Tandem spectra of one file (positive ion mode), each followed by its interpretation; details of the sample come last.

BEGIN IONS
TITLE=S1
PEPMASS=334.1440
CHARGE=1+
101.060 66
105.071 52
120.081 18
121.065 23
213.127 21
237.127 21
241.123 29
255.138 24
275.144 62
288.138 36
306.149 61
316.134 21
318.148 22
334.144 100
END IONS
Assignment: Ion formula probably C21H20NO3+. Confidence 0.65. Eluted at 9.7 min.

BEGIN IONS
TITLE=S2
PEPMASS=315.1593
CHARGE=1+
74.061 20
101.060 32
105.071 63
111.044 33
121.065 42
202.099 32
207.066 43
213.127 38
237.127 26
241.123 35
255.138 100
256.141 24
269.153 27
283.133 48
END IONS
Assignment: The ion is C19H23O4+. Confidence 1.00. Eluted at 9.8 min.

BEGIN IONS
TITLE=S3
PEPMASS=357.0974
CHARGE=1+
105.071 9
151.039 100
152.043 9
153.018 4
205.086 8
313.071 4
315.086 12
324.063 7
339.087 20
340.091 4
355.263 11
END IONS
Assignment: Ion C19H17O7+; neutral C19H16O7, RDBE 12; structure open. Eluted at 9.8 min.

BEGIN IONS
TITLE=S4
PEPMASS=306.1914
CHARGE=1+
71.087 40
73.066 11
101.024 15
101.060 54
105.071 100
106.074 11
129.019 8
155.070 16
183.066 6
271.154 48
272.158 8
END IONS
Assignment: Likely formula C14H24O6 ([M+NH4]+, ion C14H28NO6+). Confidence 0.99. Eluted at 9.8 min.

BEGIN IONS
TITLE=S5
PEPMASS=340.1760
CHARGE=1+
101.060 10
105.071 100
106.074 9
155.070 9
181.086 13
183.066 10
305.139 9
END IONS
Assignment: Likely formula C17H22O6 ([M+NH4]+, ion C17H26NO6+). Confidence 0.98. Eluted at 9.8 min.

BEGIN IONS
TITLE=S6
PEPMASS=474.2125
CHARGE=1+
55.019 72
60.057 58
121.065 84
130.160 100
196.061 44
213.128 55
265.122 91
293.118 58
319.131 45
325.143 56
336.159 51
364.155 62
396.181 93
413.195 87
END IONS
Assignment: Likely formula C25H31NO8 ([M+H]+, ion C25H32NO8+). Confidence 0.94. Eluted at 9.8 min.

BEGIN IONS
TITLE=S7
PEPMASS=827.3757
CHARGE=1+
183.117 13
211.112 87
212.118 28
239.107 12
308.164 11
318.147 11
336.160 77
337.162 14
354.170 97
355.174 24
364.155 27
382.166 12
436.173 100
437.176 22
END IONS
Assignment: The ion is C46H55N2O12+. Confidence 0.98. Eluted at 9.8 min.

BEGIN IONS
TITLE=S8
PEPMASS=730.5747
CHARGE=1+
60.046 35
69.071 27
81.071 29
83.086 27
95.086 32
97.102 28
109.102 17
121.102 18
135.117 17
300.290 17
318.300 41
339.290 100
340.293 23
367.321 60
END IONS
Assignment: The ion is C41H81NO7P+. Likely class: Glycerophospholipids. Confidence 1.00. Eluted at 9.8 min.

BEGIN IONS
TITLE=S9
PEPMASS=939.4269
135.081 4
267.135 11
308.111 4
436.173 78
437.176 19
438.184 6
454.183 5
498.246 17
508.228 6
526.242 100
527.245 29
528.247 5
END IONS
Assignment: Unknown. Eluted at 9.9 min.

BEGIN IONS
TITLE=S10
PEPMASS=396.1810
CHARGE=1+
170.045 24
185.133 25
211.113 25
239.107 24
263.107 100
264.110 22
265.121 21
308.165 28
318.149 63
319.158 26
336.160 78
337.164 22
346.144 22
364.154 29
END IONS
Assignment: The ion is C23H26NO5+. Confidence 0.98. Eluted at 9.9 min.

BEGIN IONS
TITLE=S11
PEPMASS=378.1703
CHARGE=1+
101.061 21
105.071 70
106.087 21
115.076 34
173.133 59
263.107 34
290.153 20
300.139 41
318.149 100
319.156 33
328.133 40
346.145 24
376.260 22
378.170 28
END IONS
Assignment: The ion is C23H24NO4+. Another ion of the same compound would help confirm this. Confidence 0.96. Eluted at 9.9 min.

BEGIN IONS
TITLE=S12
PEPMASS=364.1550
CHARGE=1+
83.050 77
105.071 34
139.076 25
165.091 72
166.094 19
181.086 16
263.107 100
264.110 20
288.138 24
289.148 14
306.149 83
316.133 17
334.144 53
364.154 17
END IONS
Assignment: Ion formula probably C22H22NO4+. Confidence 0.64. Eluted at 9.9 min.

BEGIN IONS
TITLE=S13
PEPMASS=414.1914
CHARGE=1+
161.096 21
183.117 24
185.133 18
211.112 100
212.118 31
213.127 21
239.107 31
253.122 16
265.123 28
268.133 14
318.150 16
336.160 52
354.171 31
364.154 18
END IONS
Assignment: Likely formula C23H27NO6 ([M+H]+, ion C23H28NO6+). Confidence 0.94. Eluted at 10.0 min.

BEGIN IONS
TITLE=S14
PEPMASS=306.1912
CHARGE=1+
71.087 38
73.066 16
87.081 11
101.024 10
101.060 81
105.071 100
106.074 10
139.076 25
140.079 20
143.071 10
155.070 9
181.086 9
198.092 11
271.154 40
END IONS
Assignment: Likely formula C14H24O6 ([M+NH4]+, ion C14H28NO6+). Confidence 0.95. Eluted at 10.0 min.

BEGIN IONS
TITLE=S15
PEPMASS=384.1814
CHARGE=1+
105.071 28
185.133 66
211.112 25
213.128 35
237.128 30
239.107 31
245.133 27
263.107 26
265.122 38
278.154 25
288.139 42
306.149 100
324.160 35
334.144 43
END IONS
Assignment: Likely formula C22H25NO5 ([M+H]+, ion C22H26NO5+). Confidence 0.93. Eluted at 10.0 min.

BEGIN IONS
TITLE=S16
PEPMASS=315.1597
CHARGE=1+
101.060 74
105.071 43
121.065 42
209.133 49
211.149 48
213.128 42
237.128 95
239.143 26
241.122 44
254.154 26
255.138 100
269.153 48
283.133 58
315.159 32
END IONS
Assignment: The ion is C19H23O4+. Confidence 1.00. Eluted at 10.0 min.

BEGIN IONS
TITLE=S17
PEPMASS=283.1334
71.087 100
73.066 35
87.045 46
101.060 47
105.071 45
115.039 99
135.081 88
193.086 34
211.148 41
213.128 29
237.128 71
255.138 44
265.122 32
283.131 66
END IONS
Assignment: No confident match or formula. Eluted at 10.0 min.

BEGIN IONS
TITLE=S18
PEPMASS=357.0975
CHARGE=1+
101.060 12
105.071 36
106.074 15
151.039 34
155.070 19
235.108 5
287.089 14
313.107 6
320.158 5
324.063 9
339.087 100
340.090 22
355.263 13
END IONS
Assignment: Likely formula C19H16O7 ([M+H]+, ion C19H17O7+). Confidence 0.83. Eluted at 10.0 min.

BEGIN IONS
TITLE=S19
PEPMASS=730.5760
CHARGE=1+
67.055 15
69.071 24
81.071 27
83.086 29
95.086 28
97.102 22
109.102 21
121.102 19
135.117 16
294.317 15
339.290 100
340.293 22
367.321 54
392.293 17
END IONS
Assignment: The ion is C41H81NO7P+. Likely class: Glycerophospholipids. Confidence 1.00. Eluted at 10.0 min.

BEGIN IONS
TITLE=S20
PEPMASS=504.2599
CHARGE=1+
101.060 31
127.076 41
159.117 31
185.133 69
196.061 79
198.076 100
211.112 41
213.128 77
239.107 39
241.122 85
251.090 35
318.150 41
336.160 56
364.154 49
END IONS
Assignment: Likely formula C27H37NO8 ([M+H]+, ion C27H38NO8+). Confidence 0.91. Eluted at 10.0 min.

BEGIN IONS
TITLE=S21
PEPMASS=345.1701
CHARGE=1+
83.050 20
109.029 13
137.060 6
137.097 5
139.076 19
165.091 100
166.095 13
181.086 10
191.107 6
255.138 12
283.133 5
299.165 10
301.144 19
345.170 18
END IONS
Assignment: The ion is C20H25O5+. Confidence 0.99. Eluted at 10.1 min.

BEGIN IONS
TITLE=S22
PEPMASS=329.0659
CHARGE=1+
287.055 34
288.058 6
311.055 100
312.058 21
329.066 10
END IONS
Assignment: Likely formula C17H12O7 ([M+H]+, ion C17H13O7+). Confidence 0.96. Eluted at 10.1 min.

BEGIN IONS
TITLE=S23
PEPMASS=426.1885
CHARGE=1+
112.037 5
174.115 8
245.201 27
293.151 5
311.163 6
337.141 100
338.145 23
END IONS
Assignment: Likely formula C22H29NO6 ([M+Na]+, ion C22H29NNaO6+). Confidence 0.94. Eluted at 10.2 min.

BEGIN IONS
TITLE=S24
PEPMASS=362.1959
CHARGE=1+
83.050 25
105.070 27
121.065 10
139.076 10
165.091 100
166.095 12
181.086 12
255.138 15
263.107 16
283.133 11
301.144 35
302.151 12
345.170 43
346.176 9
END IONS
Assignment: The ion is C20H28NO5+. Confidence 1.00. Eluted at 10.2 min.

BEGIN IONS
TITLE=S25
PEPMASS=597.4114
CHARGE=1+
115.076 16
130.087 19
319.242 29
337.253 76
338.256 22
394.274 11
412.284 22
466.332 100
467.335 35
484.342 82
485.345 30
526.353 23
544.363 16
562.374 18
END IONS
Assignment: Likely formula C32H53NO8 ([M+NH4]+, ion C32H57N2O8+). Likely class: Steroids and steroid derivatives. Confidence 0.94. Eluted at 10.2 min.

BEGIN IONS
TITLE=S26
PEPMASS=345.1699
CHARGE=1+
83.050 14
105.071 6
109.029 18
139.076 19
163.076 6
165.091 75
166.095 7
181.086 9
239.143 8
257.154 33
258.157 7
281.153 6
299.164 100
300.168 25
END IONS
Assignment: The ion is C20H25O5+. Confidence 1.00. Eluted at 10.3 min.

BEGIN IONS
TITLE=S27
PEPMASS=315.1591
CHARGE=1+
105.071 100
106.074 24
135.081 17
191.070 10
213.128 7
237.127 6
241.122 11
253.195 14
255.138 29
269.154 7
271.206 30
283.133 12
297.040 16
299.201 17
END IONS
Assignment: The ion is C19H23O4+. Confidence 1.00. Eluted at 10.3 min.

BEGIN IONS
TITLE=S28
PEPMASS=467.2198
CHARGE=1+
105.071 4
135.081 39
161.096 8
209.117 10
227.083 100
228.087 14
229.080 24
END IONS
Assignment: The ion is C25H36ClO6+. Likely class: Benzene and substituted derivatives. Confidence 0.96. Eluted at 10.3 min.

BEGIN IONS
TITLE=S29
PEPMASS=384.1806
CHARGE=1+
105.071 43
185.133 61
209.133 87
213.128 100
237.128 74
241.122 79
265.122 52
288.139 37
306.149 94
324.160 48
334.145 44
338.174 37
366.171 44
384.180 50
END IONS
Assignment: The ion is C22H26NO5+. Confidence 1.00. Eluted at 10.3 min.

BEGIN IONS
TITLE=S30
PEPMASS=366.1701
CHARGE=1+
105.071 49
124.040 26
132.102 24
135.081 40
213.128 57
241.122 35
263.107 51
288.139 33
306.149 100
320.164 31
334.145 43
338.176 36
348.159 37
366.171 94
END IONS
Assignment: The ion is C22H24NO4+. Confidence 0.99. Eluted at 10.3 min.

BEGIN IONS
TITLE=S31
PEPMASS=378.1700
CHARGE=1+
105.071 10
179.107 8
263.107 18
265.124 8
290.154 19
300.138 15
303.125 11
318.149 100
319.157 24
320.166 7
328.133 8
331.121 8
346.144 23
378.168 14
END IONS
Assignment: Ion formula probably C23H24NO4+. Confidence 0.79. Eluted at 10.4 min.

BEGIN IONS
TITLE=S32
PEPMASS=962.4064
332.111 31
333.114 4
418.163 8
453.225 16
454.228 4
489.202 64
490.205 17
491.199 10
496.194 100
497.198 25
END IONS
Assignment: No confident match or formula. Eluted at 10.4 min.

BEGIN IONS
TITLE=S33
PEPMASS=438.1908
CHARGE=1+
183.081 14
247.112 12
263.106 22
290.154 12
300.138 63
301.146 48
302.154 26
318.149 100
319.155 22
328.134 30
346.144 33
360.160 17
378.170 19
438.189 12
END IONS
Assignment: Likely formula C25H27NO6 ([M+H]+, ion C25H28NO6+). Confidence 0.93. Eluted at 10.4 min.

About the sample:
Organism: Fusarium fujikuroi
MS platform: Q Exactive
Study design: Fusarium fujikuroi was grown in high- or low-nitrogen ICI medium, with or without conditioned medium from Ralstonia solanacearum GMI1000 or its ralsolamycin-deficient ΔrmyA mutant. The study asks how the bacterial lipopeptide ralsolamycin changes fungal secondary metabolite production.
Material: culture extract
Treatment: unconditioned medium control
Medium: low-nitrogen ICI medium (6 mM NH4NO3)
Study: Fusarium
Repository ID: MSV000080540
